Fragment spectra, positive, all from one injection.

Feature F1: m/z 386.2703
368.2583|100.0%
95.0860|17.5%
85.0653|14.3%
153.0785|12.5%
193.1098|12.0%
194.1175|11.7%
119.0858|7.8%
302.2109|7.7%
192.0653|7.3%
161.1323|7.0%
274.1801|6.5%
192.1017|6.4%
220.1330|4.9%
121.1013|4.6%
Composition C24H36NO3+; not identified further. Likely class: Prenol lipids. Observed at 346 s.
Annotated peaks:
  368.2583: C24H34NO2+ (loss of H2O)
  302.2109: C19H28NO2+ (loss of C5H8O)
  274.1801: C17H24NO2+ (loss of C7H12O)
  220.1330: C13H18NO2+ (loss of C11H18O)
  194.1175: C11H16NO2+ (loss of C13H20O)
  193.1098: C11H15NO2+•
  192.1017: C11H14NO2+ (loss of C13H22O)
  192.0653: C10H10NO3+ (loss of C14H26)
  161.1323: C12H17+
  153.0785: C8H11NO2+•
  121.1013: C9H13+
  119.0858: C9H11+
  95.0860: C7H11+
  85.0653: C5H9O+

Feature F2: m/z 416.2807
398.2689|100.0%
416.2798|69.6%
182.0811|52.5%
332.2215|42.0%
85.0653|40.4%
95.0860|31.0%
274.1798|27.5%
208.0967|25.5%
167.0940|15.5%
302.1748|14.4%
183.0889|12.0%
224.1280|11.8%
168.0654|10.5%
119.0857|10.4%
Composition C25H38NO4+; not identified further. Likely class: Prenol lipids. Observed at 346 s.
Annotated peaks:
  416.2798: C25H38NO4+ (precursor)
  398.2689: C25H36NO3+ (loss of H2O)
  332.2215: C20H30NO3+ (loss of C5H8O)
  302.1748: C18H24NO3+ (loss of C7H14O)
  274.1798: C17H24NO2+ (loss of C8H14O2)
  224.1280: C12H18NO3+ (loss of C13H20O)
  208.0967: C11H14NO3+
  183.0889: C9H13NO3+•
  182.0811: C9H12NO3+
  168.0654: C8H10NO3+
  167.0940: C9H13NO2+•
  119.0857: C9H11+
  95.0860: C7H11+
  85.0653: C5H9O+

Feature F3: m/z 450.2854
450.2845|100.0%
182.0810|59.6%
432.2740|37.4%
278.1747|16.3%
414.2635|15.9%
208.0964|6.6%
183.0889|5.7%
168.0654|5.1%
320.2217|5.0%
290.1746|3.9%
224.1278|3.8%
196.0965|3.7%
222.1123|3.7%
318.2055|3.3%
Composition C25H40NO6+; not identified further. Likely class: Prenol lipids. Observed at 328 s.
Annotated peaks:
  450.2845: C25H40NO6+ (precursor)
  432.2740: C25H38NO5+ (loss of H2O)
  414.2635: C25H36NO4+ (loss of 2 H2O)
  320.2217: C19H30NO3+ (loss of C6H10O3)
  318.2055: C19H28NO3+ (loss of C6H12O3)
  290.1746: C17H24NO3+ (loss of C8H16O3)
  278.1747: C16H24NO3+ (loss of C9H16O3)
  224.1278: C12H18NO3+
  222.1123: C12H16NO3+
  208.0964: C11H14NO3+
  196.0965: C10H14NO3+
  182.0810: C9H12NO3+
  168.0654: C8H10NO3+

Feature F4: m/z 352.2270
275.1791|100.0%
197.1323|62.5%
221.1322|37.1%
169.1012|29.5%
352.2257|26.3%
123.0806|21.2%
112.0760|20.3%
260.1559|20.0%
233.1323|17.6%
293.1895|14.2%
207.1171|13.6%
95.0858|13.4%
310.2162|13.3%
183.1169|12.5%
Composition C23H30NO2+; not identified further. Observed at 335 s.
Annotated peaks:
  352.2257: C23H30NO2+ (precursor)
  310.2162: C21H28NO+ (loss of C2H2O)
  293.1895: C21H25O+ (loss of C2H5NO)
  275.1791: C21H23+ (loss of C2H7NO2)
  260.1559: C20H20+•
  233.1323: C18H17+ (loss of C5H13NO2)
  221.1322: C17H17+ (loss of C6H13NO2)
  207.1171: C16H15+ (loss of C7H15NO2)
  197.1323: C15H17+ (loss of C8H13NO2)
  183.1169: C14H15+ (loss of C9H15NO2)
  169.1012: C13H13+ (loss of C10H17NO2)
  123.0806: C8H11O+
  112.0760: C6H10NO+
  95.0858: C7H11+

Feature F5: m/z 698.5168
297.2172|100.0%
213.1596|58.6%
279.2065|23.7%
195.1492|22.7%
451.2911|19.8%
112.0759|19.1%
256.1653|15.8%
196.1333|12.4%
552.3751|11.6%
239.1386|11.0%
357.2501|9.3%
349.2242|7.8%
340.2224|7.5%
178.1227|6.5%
No confident match or formula. Observed at 331 s.

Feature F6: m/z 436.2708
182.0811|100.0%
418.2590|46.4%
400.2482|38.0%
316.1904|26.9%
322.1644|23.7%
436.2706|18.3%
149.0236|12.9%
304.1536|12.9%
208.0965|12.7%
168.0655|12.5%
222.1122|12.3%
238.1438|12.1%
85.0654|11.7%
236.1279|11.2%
C24H38NO6+; most likely C24H37NO6 as [M+H]+. No structure assigned. Likely class: Prenol lipids. Observed at 334 s.
Annotated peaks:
  436.2706: C24H38NO6+ (precursor)
  418.2590: C24H36NO5+ (loss of H2O)
  400.2482: C24H34NO4+ (loss of 2 H2O)
  322.1644: C17H24NO5+ (loss of C7H14O)
  316.1904: C19H26NO3+ (loss of C5H12O3)
  304.1536: C17H22NO4+ (loss of C7H16O2)
  238.1438: C13H20NO3+ (loss of C11H18O3)
  236.1279: C13H18NO3+
  222.1122: C12H16NO3+
  208.0965: C11H14NO3+
  182.0811: C9H12NO3+
  168.0655: C8H10NO3+
  149.0236: C8H5O3+
  85.0654: C5H9O+

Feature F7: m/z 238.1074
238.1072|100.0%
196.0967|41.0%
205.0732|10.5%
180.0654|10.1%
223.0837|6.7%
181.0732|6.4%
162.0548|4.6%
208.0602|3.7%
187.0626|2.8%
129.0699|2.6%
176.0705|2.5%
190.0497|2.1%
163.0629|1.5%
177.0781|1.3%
Composition C12H16NO4+; not identified further. Likely class: Quinolines and derivatives. Observed at 325 s.
Annotated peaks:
  238.1072: C12H16NO4+ (precursor)
  223.0837: C11H13NO4+•
  208.0602: C10H10NO4+ (loss of C2H6)
  205.0732: C11H11NO3+•
  196.0967: C10H14NO3+ (loss of C2H2O)
  190.0497: C10H8NO3+ (loss of C2H8O)
  181.0732: C9H11NO3+•
  180.0654: C9H10NO3+ (loss of C3H6O)
  176.0705: C10H10NO2+ (loss of C2H6O2)
  162.0548: C9H8NO2+ (loss of C3H8O2)
  129.0699: C10H9+ (loss of C2H7NO4)

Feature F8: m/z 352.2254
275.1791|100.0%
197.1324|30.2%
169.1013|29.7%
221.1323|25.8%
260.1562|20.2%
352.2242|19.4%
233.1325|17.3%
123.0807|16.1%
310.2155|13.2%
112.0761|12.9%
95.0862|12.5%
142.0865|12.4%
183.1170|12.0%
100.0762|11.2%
Composition C23H30NO2+; not identified further. Observed at 342 s.
Annotated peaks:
  352.2242: C23H30NO2+ (precursor)
  310.2155: C21H28NO+ (loss of C2H2O)
  275.1791: C21H23+ (loss of C2H7NO2)
  260.1562: C20H20+•
  233.1325: C18H17+ (loss of C5H13NO2)
  221.1323: C17H17+ (loss of C6H13NO2)
  197.1324: C15H17+ (loss of C8H13NO2)
  183.1170: C14H15+ (loss of C9H15NO2)
  169.1013: C13H13+ (loss of C10H17NO2)
  142.0865: C7H12NO2+
  123.0807: C8H11O+
  112.0761: C6H10NO+
  100.0762: C5H10NO+
  95.0862: C7H11+

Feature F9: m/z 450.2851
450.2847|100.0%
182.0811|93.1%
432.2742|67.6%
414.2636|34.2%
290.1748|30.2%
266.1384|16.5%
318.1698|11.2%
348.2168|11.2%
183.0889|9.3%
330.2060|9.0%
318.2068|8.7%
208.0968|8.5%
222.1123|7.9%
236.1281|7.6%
Composition C25H40NO6+; not identified further. Likely class: Prenol lipids. Observed at 345 s.
Annotated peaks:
  450.2847: C25H40NO6+ (precursor)
  432.2742: C25H38NO5+ (loss of H2O)
  414.2636: C25H36NO4+ (loss of 2 H2O)
  348.2168: C20H30NO4+ (loss of C5H10O2)
  330.2060: C20H28NO3+ (loss of C5H12O3)
  318.2068: C19H28NO3+ (loss of C6H12O3)
  318.1698: C18H24NO4+ (loss of C7H16O2)
  290.1748: C17H24NO3+ (loss of C8H16O3)
  266.1384: C14H20NO4+ (loss of C11H20O2)
  236.1281: C13H18NO3+
  222.1123: C12H16NO3+
  208.0968: C11H14NO3+
  182.0811: C9H12NO3+

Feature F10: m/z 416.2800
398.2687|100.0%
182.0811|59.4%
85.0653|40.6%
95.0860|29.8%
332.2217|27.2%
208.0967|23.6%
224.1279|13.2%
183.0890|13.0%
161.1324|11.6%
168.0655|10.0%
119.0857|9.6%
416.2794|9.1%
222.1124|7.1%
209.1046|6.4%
Tentative: Piericidin-A1-CD (C25H37NO4, [M+H]+), CC=C(C)C(O)C(C)C=C(C)C=CCC(C)=CCc1[nH]c(OC)c(OC)c(=O)c1C, or a close isomer. (Lipids and lipid-like molecules > Prenol lipids). Observed at 325 s.
Annotated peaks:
  416.2794: C25H38NO4+ (precursor)
  398.2687: C25H36NO3+ (loss of H2O)
  332.2217: C20H30NO3+ (loss of C5H8O)
  224.1279: C12H18NO3+ (loss of C13H20O)
  222.1124: C12H16NO3+ (loss of C13H22O)
  208.0967: C11H14NO3+
  182.0811: C9H12NO3+
  168.0655: C8H10NO3+
  161.1324: C12H17+
  119.0857: C9H11+

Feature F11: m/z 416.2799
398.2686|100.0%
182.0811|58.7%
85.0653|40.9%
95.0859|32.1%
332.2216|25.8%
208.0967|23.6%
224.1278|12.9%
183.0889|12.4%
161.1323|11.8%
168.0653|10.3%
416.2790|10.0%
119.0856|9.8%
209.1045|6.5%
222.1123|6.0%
C25H37NO4, [M+H]+: Piericidin-A1-CD or an isomer (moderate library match). CC=C(C)C(O)C(C)C=C(C)C=CCC(C)=CCc1[nH]c(OC)c(OC)c(=O)c1C. Observed at 330 s.
Annotated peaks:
  416.2790: C25H38NO4+ (precursor)
  398.2686: C25H36NO3+ (loss of H2O)
  332.2216: C20H30NO3+ (loss of C5H8O)
  224.1278: C12H18NO3+ (loss of C13H20O)
  222.1123: C12H16NO3+ (loss of C13H22O)
  208.0967: C11H14NO3+
  182.0811: C9H12NO3+
  168.0653: C8H10NO3+
  161.1323: C12H17+
  119.0856: C9H11+

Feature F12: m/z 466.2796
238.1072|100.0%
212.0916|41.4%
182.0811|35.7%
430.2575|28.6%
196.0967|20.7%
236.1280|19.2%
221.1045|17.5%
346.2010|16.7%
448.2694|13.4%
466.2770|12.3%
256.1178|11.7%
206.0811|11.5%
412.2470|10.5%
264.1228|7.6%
C25H40NO7+; most likely C25H39NO7 as [M+H]+. No structure assigned. Observed at 330 s.
Annotated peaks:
  466.2770: C25H40NO7+ (precursor)
  448.2694: C25H38NO6+ (loss of H2O)
  430.2575: C25H36NO5+ (loss of 2 H2O)
  412.2470: C25H34NO4+ (loss of 3 H2O)
  346.2010: C20H28NO4+ (loss of C5H12O3)
  264.1228: C14H18NO4+
  256.1178: C12H18NO5+
  238.1072: C12H16NO4+
  236.1280: C13H18NO3+
  221.1045: C12H15NO3+•
  212.0916: C10H14NO4+
  206.0811: C11H12NO3+
  196.0967: C10H14NO3+
  182.0811: C9H12NO3+

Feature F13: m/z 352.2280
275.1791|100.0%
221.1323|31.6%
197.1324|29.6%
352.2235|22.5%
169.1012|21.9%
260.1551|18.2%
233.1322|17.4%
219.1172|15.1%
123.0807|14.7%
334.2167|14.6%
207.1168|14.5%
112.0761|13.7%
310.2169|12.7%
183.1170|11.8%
Composition C23H30NO2+; not identified further. Observed at 341 s.
Annotated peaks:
  352.2235: C23H30NO2+ (precursor)
  334.2167: C23H28NO+ (loss of H2O)
  310.2169: C21H28NO+ (loss of C2H2O)
  275.1791: C21H23+ (loss of C2H7NO2)
  260.1551: C20H20+•
  233.1322: C18H17+ (loss of C5H13NO2)
  221.1323: C17H17+ (loss of C6H13NO2)
  219.1172: C17H15+ (loss of C6H15NO2)
  207.1168: C16H15+ (loss of C7H15NO2)
  197.1324: C15H17+ (loss of C8H13NO2)
  183.1170: C14H15+ (loss of C9H15NO2)
  169.1012: C13H13+ (loss of C10H17NO2)
  123.0807: C8H11O+
  112.0761: C6H10NO+

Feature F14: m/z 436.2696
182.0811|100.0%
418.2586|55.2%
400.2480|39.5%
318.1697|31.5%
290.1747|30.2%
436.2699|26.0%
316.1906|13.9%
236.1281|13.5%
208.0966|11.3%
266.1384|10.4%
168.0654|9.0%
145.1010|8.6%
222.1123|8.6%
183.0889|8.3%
C24H38NO6+; most likely C24H37NO6 as [M+H]+. No structure assigned. Likely class: Prenol lipids. Observed at 328 s.
Annotated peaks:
  436.2699: C24H38NO6+ (precursor)
  418.2586: C24H36NO5+ (loss of H2O)
  400.2480: C24H34NO4+ (loss of 2 H2O)
  318.1697: C18H24NO4+ (loss of C6H14O2)
  316.1906: C19H26NO3+ (loss of C5H12O3)
  290.1747: C17H24NO3+ (loss of C7H14O3)
  266.1384: C14H20NO4+ (loss of C10H18O2)
  236.1281: C13H18NO3+
  222.1123: C12H16NO3+
  208.0966: C11H14NO3+
  182.0811: C9H12NO3+
  168.0654: C8H10NO3+
  145.1010: C11H13+

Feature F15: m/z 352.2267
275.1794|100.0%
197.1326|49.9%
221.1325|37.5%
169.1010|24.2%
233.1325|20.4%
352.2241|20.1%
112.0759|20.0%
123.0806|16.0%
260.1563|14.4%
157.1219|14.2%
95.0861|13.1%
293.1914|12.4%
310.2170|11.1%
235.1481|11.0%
Composition C23H30NO2+; not identified further. Observed at 324 s.
Annotated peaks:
  352.2241: C23H30NO2+ (precursor)
  310.2170: C21H28NO+ (loss of C2H2O)
  293.1914: C21H25O+ (loss of C2H5NO)
  275.1794: C21H23+ (loss of C2H7NO2)
  260.1563: C20H20+•
  235.1481: C18H19+ (loss of C5H11NO2)
  233.1325: C18H17+ (loss of C5H13NO2)
  221.1325: C17H17+ (loss of C6H13NO2)
  197.1326: C15H17+ (loss of C8H13NO2)
  169.1010: C13H13+ (loss of C10H17NO2)
  157.1219: C9H17O2+ (loss of C14H13N)
  123.0806: C8H11O+
  112.0759: C6H10NO+
  95.0861: C7H11+

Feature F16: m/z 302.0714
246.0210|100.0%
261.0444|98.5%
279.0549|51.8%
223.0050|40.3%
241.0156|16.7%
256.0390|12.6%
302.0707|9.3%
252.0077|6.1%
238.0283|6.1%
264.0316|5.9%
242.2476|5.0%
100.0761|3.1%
No annotation. Observed at 329 s.

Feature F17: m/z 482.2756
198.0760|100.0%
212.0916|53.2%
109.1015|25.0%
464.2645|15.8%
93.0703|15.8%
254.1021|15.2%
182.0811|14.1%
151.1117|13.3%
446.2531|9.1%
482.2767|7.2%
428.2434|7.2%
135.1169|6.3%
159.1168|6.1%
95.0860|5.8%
Ion formula probably C25H40NO8+. Observed at 327 s.
Annotated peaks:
  482.2767: C25H40NO8+ (precursor)
  464.2645: C25H38NO7+ (loss of H2O)
  446.2531: C25H36NO6+ (loss of 2 H2O)
  428.2434: C25H34NO5+ (loss of 3 H2O)
  254.1021: C12H16NO5+
  212.0916: C10H14NO4+
  198.0760: C9H12NO4+
  182.0811: C9H12NO3+
  159.1168: C12H15+
  151.1117: C10H15O+
  135.1169: C10H15+
  109.1015: C8H13+
  95.0860: C7H11+
  93.0703: C7H9+

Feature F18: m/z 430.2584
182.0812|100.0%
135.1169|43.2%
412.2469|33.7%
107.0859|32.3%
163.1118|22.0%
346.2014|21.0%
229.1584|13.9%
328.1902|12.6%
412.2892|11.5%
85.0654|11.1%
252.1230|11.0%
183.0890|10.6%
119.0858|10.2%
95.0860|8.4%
Composition C25H36NO5+; not identified further. Likely class: Prenol lipids. Observed at 331 s.
Annotated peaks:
  412.2469: C25H34NO4+ (loss of H2O)
  346.2014: C20H28NO4+ (loss of C5H8O)
  328.1902: C20H26NO3+ (loss of C5H10O2)
  252.1230: C13H18NO4+ (loss of C12H18O)
  229.1584: C16H21O+
  183.0890: C9H13NO3+•
  182.0812: C9H12NO3+
  163.1118: C11H15O+
  135.1169: C10H15+
  119.0858: C9H11+
  107.0859: C8H11+
  95.0860: C7H11+
  85.0654: C5H9O+

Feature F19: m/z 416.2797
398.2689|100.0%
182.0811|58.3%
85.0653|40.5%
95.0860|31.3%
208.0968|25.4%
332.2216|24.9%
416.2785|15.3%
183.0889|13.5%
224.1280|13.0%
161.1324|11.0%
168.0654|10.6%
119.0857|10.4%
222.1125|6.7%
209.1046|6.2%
[M+H]+ of C25H37NO4. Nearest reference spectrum Piericidin-A1-CD, CC=C(C)C(O)C(C)C=C(C)C=CCC(C)=CCc1[nH]c(OC)c(OC)c(=O)c1C; the fit is partial, so an isomer is as likely. Belongs to Prenol lipids. Observed at 336 s.
Annotated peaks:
  416.2785: C25H38NO4+ (precursor)
  398.2689: C25H36NO3+ (loss of H2O)
  332.2216: C20H30NO3+ (loss of C5H8O)
  224.1280: C12H18NO3+ (loss of C13H20O)
  222.1125: C12H16NO3+ (loss of C13H22O)
  208.0968: C11H14NO3+
  182.0811: C9H12NO3+
  168.0654: C8H10NO3+
  161.1324: C12H17+
  119.0857: C9H11+

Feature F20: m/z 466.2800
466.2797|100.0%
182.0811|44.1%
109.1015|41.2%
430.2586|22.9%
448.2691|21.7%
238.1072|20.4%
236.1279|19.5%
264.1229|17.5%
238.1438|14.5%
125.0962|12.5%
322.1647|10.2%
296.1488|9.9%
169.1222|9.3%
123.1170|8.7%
Composition C25H40NO7+; not identified further. Likely class: Prenol lipids. Observed at 347 s.
Annotated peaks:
  466.2797: C25H40NO7+ (precursor)
  448.2691: C25H38NO6+ (loss of H2O)
  430.2586: C25H36NO5+ (loss of 2 H2O)
  322.1647: C17H24NO5+ (loss of C8H16O2)
  296.1488: C15H22NO5+ (loss of C10H18O2)
  264.1229: C14H18NO4+
  238.1438: C13H20NO3+
  238.1072: C12H16NO4+
  236.1279: C13H18NO3+
  182.0811: C9H12NO3+
  169.1222: C10H17O2+
  125.0962: C8H13O+
  123.1170: C9H15+
  109.1015: C8H13+

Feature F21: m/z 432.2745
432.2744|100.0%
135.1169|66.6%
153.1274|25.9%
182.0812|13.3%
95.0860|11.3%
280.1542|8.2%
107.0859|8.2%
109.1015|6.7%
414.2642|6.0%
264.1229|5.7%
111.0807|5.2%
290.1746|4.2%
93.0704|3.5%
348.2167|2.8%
Composition C25H38NO5+; not identified further. Observed at 343 s.
Annotated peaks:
  432.2744: C25H38NO5+ (precursor)
  414.2642: C25H36NO4+ (loss of H2O)
  348.2167: C20H30NO4+ (loss of C5H8O)
  290.1746: C17H24NO3+ (loss of C8H14O2)
  280.1542: C15H22NO4+ (loss of C10H16O)
  264.1229: C14H18NO4+ (loss of C11H20O)
  182.0812: C9H12NO3+
  153.1274: C10H17O+
  135.1169: C10H15+
  111.0807: C7H11O+
  109.1015: C8H13+
  107.0859: C8H11+
  95.0860: C7H11+
  93.0704: C7H9+

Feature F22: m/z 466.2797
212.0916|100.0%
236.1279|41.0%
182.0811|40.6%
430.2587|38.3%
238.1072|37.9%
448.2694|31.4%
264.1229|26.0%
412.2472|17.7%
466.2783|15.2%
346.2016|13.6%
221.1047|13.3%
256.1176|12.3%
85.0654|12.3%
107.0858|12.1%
Composition C25H40NO7+; not identified further. Observed at 336 s.
Annotated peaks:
  466.2783: C25H40NO7+ (precursor)
  448.2694: C25H38NO6+ (loss of H2O)
  430.2587: C25H36NO5+ (loss of 2 H2O)
  412.2472: C25H34NO4+ (loss of 3 H2O)
  346.2016: C20H28NO4+ (loss of C5H12O3)
  264.1229: C14H18NO4+
  256.1176: C12H18NO5+
  238.1072: C12H16NO4+
  236.1279: C13H18NO3+
  221.1047: C12H15NO3+•
  212.0916: C10H14NO4+
  182.0811: C9H12NO3+
  107.0858: C8H11+
  85.0654: C5H9O+

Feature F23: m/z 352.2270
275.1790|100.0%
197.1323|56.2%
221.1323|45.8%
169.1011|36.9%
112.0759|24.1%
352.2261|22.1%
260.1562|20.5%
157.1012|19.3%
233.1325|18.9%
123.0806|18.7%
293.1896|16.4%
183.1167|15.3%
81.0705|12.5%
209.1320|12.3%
Composition C23H30NO2+; not identified further. Observed at 330 s.
Annotated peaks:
  352.2261: C23H30NO2+ (precursor)
  293.1896: C21H25O+ (loss of C2H5NO)
  275.1790: C21H23+ (loss of C2H7NO2)
  260.1562: C20H20+•
  233.1325: C18H17+ (loss of C5H13NO2)
  221.1323: C17H17+ (loss of C6H13NO2)
  209.1320: C16H17+ (loss of C7H13NO2)
  197.1323: C15H17+ (loss of C8H13NO2)
  183.1167: C14H15+ (loss of C9H15NO2)
  169.1011: C13H13+ (loss of C10H17NO2)
  157.1012: C12H13+ (loss of C11H17NO2)
  123.0806: C8H11O+
  112.0759: C6H10NO+
  81.0705: C6H9+

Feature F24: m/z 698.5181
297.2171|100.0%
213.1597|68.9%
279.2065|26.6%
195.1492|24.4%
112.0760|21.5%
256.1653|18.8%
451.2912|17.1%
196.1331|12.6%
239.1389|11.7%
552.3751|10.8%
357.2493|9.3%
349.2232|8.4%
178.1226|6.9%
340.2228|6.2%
Unknown. Observed at 325 s.

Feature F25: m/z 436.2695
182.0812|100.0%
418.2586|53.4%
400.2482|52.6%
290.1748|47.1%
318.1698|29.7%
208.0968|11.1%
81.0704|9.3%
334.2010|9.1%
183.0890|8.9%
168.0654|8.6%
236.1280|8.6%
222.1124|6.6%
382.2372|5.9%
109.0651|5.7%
C24H38NO6+; most likely C24H37NO6 as [M+H]+. No structure assigned. Likely class: Prenol lipids. Observed at 343 s.
Annotated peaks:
  418.2586: C24H36NO5+ (loss of H2O)
  400.2482: C24H34NO4+ (loss of 2 H2O)
  382.2372: C24H32NO3+ (loss of 3 H2O)
  334.2010: C19H28NO4+ (loss of C5H10O2)
  318.1698: C18H24NO4+ (loss of C6H14O2)
  290.1748: C17H24NO3+ (loss of C7H14O3)
  236.1280: C13H18NO3+
  222.1124: C12H16NO3+
  208.0968: C11H14NO3+
  182.0812: C9H12NO3+
  168.0654: C8H10NO3+
  109.0651: C7H9O+
  81.0704: C6H9+

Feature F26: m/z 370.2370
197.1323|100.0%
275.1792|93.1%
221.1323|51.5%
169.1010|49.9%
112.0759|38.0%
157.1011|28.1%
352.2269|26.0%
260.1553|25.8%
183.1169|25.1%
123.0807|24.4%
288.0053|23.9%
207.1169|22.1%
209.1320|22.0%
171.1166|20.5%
Composition C23H32NO3+; not identified further. Observed at 330 s.
Annotated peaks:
  352.2269: C23H30NO2+ (loss of H2O)
  275.1792: C21H23+ (loss of C2H9NO3)
  260.1553: C20H20+•
  221.1323: C17H17+ (loss of C6H15NO3)
  209.1320: C16H17+ (loss of C7H15NO3)
  207.1169: C16H15+ (loss of C7H17NO3)
  197.1323: C15H17+ (loss of C8H15NO3)
  183.1169: C14H15+ (loss of C9H17NO3)
  171.1166: C13H15+ (loss of C10H17NO3)
  169.1010: C13H13+
  157.1011: C12H13+
  123.0807: C8H11O+
  112.0759: C6H10NO+

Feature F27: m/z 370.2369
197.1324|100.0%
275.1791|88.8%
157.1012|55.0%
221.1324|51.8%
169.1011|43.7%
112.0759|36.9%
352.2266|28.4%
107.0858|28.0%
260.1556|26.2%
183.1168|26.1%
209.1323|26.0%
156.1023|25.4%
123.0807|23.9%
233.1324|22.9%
Composition C23H32NO3+; not identified further. Observed at 335 s.
Annotated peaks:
  352.2266: C23H30NO2+ (loss of H2O)
  275.1791: C21H23+ (loss of C2H9NO3)
  260.1556: C20H20+•
  221.1324: C17H17+ (loss of C6H15NO3)
  209.1323: C16H17+ (loss of C7H15NO3)
  197.1324: C15H17+ (loss of C8H15NO3)
  183.1168: C14H15+ (loss of C9H17NO3)
  169.1011: C13H13+
  157.1012: C12H13+
  156.1023: C8H14NO2+
  123.0807: C8H11O+
  112.0759: C6H10NO+
  107.0858: C8H11+

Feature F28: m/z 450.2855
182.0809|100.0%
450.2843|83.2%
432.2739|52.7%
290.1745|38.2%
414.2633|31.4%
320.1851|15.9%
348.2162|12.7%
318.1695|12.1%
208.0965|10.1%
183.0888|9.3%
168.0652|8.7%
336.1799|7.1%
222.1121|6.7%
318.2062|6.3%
Composition C25H40NO6+; not identified further. Likely class: Prenol lipids. Observed at 334 s.
Annotated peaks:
  450.2843: C25H40NO6+ (precursor)
  432.2739: C25H38NO5+ (loss of H2O)
  414.2633: C25H36NO4+ (loss of 2 H2O)
  348.2162: C20H30NO4+ (loss of C5H10O2)
  336.1799: C18H26NO5+ (loss of C7H14O)
  320.1851: C18H26NO4+ (loss of C7H14O2)
  318.2062: C19H28NO3+ (loss of C6H12O3)
  318.1695: C18H24NO4+ (loss of C7H16O2)
  290.1745: C17H24NO3+ (loss of C8H16O3)
  222.1121: C12H16NO3+
  208.0965: C11H14NO3+
  182.0809: C9H12NO3+
  168.0652: C8H10NO3+

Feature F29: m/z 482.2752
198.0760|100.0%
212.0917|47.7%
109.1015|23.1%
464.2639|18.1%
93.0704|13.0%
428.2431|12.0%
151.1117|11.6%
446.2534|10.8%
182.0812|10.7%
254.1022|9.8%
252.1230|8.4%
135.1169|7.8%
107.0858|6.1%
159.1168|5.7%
Ion formula probably C25H40NO8+. Observed at 338 s.
Annotated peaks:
  464.2639: C25H38NO7+ (loss of H2O)
  446.2534: C25H36NO6+ (loss of 2 H2O)
  428.2431: C25H34NO5+ (loss of 3 H2O)
  254.1022: C12H16NO5+
  252.1230: C13H18NO4+
  212.0917: C10H14NO4+
  198.0760: C9H12NO4+
  182.0812: C9H12NO3+
  159.1168: C12H15+
  151.1117: C10H15O+
  135.1169: C10H15+
  109.1015: C8H13+
  107.0858: C8H11+
  93.0704: C7H9+

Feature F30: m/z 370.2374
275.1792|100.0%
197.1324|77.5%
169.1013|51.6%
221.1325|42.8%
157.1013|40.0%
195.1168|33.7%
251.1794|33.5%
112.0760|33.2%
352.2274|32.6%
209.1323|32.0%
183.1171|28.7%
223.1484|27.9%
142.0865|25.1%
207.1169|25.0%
Composition C23H32NO3+; not identified further. Observed at 341 s.
Annotated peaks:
  352.2274: C23H30NO2+ (loss of H2O)
  275.1792: C21H23+ (loss of C2H9NO3)
  251.1794: C19H23+ (loss of C4H9NO3)
  223.1484: C17H19+ (loss of C6H13NO3)
  221.1325: C17H17+ (loss of C6H15NO3)
  209.1323: C16H17+ (loss of C7H15NO3)
  207.1169: C16H15+ (loss of C7H17NO3)
  197.1324: C15H17+ (loss of C8H15NO3)
  195.1168: C15H15+ (loss of C8H17NO3)
  183.1171: C14H15+ (loss of C9H17NO3)
  169.1013: C13H13+
  157.1013: C12H13+
  142.0865: C7H12NO2+
  112.0760: C6H10NO+

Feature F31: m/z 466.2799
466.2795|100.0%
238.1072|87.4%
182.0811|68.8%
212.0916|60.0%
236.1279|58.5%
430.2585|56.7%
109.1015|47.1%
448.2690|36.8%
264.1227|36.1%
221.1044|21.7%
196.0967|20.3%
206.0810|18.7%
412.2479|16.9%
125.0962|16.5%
C25H40NO7+; most likely C25H39NO7 as [M+H]+. No structure assigned. Observed at 341 s.
Annotated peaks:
  466.2795: C25H40NO7+ (precursor)
  448.2690: C25H38NO6+ (loss of H2O)
  430.2585: C25H36NO5+ (loss of 2 H2O)
  412.2479: C25H34NO4+ (loss of 3 H2O)
  264.1227: C14H18NO4+
  238.1072: C12H16NO4+
  236.1279: C13H18NO3+
  221.1044: C12H15NO3+•
  212.0916: C10H14NO4+
  206.0810: C11H12NO3+
  196.0967: C10H14NO3+
  182.0811: C9H12NO3+
  125.0962: C8H13O+
  109.1015: C8H13+

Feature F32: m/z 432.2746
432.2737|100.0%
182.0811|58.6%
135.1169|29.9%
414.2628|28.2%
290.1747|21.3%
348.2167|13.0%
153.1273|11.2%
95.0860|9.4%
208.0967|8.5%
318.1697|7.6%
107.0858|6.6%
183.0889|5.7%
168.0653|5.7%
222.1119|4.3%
Composition C25H38NO5+; not identified further. Observed at 337 s.
Annotated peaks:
  432.2737: C25H38NO5+ (precursor)
  414.2628: C25H36NO4+ (loss of H2O)
  348.2167: C20H30NO4+ (loss of C5H8O)
  318.1697: C18H24NO4+ (loss of C7H14O)
  290.1747: C17H24NO3+ (loss of C8H14O2)
  222.1119: C12H16NO3+
  208.0967: C11H14NO3+
  182.0811: C9H12NO3+
  168.0653: C8H10NO3+
  153.1273: C10H17O+
  135.1169: C10H15+
  107.0858: C8H11+
  95.0860: C7H11+

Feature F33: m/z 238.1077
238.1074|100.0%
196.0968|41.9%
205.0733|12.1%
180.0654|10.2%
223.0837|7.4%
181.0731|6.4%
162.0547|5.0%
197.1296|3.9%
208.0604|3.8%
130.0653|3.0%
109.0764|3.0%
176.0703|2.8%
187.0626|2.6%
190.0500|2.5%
C12H16NO4+; most likely C12H15NO4 as [M+H]+. No structure assigned. Likely class: Quinolines and derivatives. Observed at 333 s.
Structure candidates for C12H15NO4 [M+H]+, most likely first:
  5,6,7-trimethoxy-2,3-dihydro-1H-quinolin-4-one, COc1cc2c(c(OC)c1OC)C(=O)CCN2 (0.09)
  6,7,8-trimethoxy-3,4-dihydro-1H-quinolin-2-one, COc1cc2c(c(OC)c1OC)NC(=O)CC2 (0.07)
  other (0.84)
Annotated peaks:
  238.1074: C12H16NO4+ (precursor)
  223.0837: C11H13NO4+•
  208.0604: C10H10NO4+ (loss of C2H6)
  205.0733: C11H11NO3+•
  196.0968: C10H14NO3+ (loss of C2H2O)
  190.0500: C10H8NO3+ (loss of C2H8O)
  181.0731: C9H11NO3+•
  180.0654: C9H10NO3+ (loss of C3H6O)
  176.0703: C10H10NO2+ (loss of C2H6O2)
  162.0547: C9H8NO2+ (loss of C3H8O2)
  130.0653: C9H8N+ (loss of C3H8O4)

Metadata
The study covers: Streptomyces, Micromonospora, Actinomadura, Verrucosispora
Mass spectrometer: Q Exactive
Study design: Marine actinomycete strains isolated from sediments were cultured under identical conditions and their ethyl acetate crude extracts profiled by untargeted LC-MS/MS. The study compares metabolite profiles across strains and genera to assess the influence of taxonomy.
Preparation in this study: Strains grown 7 days in medium A1 at 30 C, broth extracted with EtOAc, dissolved in MeOH at 2 mg/mL; Vanquish UHPLC, Kinetex C18 column, Q Exactive positive mode DDA.
This injection: method: Q Exactive, C18, positive mode; extract: ethyl acetate; material: bacterial culture crude extract; medium: medium A1; strain: PTE-034; time: 7 days
Dataset: Bacterial extracts from Spur Estremadura
Tags: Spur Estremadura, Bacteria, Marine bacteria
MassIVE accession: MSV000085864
